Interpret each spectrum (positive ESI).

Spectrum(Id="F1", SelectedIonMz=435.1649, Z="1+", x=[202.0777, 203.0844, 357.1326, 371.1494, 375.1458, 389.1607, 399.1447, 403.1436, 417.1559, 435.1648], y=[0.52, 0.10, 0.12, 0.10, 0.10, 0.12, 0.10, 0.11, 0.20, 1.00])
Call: The ion is C22H27O9+. Retention 5.0 min.
Assigned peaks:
435.1648 = C22H27O9+ precursor
399.1447 = C22H23O7+ (2 H2O lost)
371.1494 = C21H23O6+ (CH2O2 + H2O lost)
357.1326 = C20H21O6+ (C2H6O3 lost)

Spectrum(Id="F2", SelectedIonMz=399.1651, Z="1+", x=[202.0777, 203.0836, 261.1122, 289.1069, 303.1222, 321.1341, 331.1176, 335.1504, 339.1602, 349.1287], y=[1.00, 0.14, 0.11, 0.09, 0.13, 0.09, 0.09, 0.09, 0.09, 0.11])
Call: The ion is C19H27O9+. This ion alone may not settle the call. Retention 5.0 min.
Assigned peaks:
349.1287 = C18H21O7+ (CH6O2 lost)
331.1176 = C18H19O6+ (CH8O3 lost)
321.1341 = C17H21O6+ (C2H6O3 lost)
303.1222 = C17H19O5+ (C2H8O4 lost)
289.1069 = C16H17O5+
261.1122 = C15H17O4+

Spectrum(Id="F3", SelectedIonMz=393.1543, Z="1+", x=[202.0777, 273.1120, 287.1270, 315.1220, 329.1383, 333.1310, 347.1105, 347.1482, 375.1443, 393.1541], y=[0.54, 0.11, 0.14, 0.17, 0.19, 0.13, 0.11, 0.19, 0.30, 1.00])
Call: C20H25O8+; most likely C20H24O8 as [M+H]+. No structure assigned. Retention 5.1 min.
Assigned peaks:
393.1541 = C20H25O8+ precursor
375.1443 = C20H23O7+ (H2O lost)
347.1482 = C19H23O6+ (CH2O2 lost)
329.1383 = C19H21O5+ (CH2O2 + H2O lost)
315.1220 = C18H19O5+ (C2H6O3 lost)
287.1270 = C17H19O4+
273.1120 = C16H17O4+

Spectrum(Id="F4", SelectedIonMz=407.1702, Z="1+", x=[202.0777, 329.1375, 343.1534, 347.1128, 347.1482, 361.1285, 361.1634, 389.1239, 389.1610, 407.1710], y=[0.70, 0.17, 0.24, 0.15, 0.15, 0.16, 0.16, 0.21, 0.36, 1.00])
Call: The ion is C21H27O8+. Retention 5.1 min.
Assigned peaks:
407.1710 = C21H27O8+ precursor
361.1285 = C19H21O7+ (C2H6O lost)
347.1482 = C19H23O6+ (C2H4O2 lost)
347.1128 = C18H19O7+ (C3H8O lost)
343.1534 = C20H23O5+ (CH2O2 + H2O lost)
329.1375 = C19H21O5+ (C2H6O3 lost)

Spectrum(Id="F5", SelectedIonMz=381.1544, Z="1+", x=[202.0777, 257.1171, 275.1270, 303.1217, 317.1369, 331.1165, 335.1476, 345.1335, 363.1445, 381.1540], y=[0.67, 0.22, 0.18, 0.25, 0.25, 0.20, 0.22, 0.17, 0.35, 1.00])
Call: C19H25O8+; most likely C19H24O8 as [M+H]+. No structure assigned. Retention 5.1 min.
Assigned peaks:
381.1540 = C19H25O8+ precursor
363.1445 = C19H23O7+ (H2O lost)
345.1335 = C19H21O6+ (2 H2O lost)
303.1217 = C17H19O5+ (C2H6O3 lost)
275.1270 = C16H19O4+
257.1171 = C16H17O3+

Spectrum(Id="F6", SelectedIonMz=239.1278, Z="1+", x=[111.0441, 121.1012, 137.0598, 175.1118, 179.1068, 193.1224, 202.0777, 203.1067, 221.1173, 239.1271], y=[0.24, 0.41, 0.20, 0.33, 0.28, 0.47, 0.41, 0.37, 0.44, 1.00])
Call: The ion is C13H19O4+. Retention 5.1 min.
Assigned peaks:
239.1271 = C13H19O4+ precursor
221.1173 = C13H17O3+ (H2O lost)
203.1067 = C13H15O2+ (2 H2O lost)
193.1224 = C12H17O2+ (CH2O2 lost)
179.1068 = C11H15O2+ (C2H4O2 lost)
175.1118 = C12H15O+ (CH2O2 + H2O lost)
137.0598 = C8H9O2+
121.1012 = C9H13+
111.0441 = C6H7O2+

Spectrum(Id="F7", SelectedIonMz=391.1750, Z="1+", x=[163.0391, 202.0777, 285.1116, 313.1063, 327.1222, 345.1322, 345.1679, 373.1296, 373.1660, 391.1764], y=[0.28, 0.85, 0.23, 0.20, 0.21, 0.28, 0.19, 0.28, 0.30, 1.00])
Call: The ion is C21H27O7+. Retention 5.1 min.
Assigned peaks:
391.1764 = C21H27O7+ precursor
345.1322 = C19H21O6+ (C2H6O lost)
327.1222 = C19H19O5+ (C2H8O2 lost)
313.1063 = C18H17O5+ (C3H10O2 lost)
285.1116 = C17H17O4+
163.0391 = C9H7O3+

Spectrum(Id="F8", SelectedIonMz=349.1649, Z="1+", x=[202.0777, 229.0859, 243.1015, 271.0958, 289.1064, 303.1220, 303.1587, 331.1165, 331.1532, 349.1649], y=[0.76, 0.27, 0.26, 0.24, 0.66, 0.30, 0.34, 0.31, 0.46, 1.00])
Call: The ion is C19H25O6+. Retention 5.1 min.
Assigned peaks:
349.1649 = C19H25O6+ precursor
331.1532 = C19H23O5+ (H2O lost)
303.1587 = C18H23O4+ (CH2O2 lost)
303.1220 = C17H19O5+ (C2H6O lost)
289.1064 = C16H17O5+ (C3H8O lost)
271.0958 = C16H15O4+ (C3H10O2 lost)
243.1015 = C15H15O3+
229.0859 = C14H13O3+

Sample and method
Listed for the study as a whole: Synechococcus, environmental samples
Acquired on: Orbitrap Exploris 480
Material: marine DOM extract only
Method: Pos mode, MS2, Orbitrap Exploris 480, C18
Data set: DOM Interlab Ring Trial LCMS - Lab 26
Accession: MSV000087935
